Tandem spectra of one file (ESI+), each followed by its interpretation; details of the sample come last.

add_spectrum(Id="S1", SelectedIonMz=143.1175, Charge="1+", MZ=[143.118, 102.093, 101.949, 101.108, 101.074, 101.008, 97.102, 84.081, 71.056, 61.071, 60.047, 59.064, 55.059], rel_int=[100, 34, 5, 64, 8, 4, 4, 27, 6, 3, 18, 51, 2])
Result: Ion formula C7H15N2O+; adduct and structure open. tR 0.1 min.
Annotated peaks: 143.118 precursor | 102.093 C5H12NO+ (loss of C2H3N) | 101.108 C5H13N2+ (loss of C2H2O) | 84.081 C5H10N+ (loss of C2H5NO)

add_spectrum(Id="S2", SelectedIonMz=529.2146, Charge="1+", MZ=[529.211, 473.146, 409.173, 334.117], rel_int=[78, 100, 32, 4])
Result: Formula only (level 4): C27H25FN8O3, [M+H]+. tR 0.9 min.
Annotated peaks: 529.211 precursor | 473.146 C23H18FN8O3+ (loss of C4H8) | 409.173 C19H21N8O3+

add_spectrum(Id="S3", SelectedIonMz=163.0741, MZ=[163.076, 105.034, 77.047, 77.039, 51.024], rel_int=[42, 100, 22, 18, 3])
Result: Unknown. tR 1.0 min.

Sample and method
Run type: pooled QC
Method: positive ion mode
Study: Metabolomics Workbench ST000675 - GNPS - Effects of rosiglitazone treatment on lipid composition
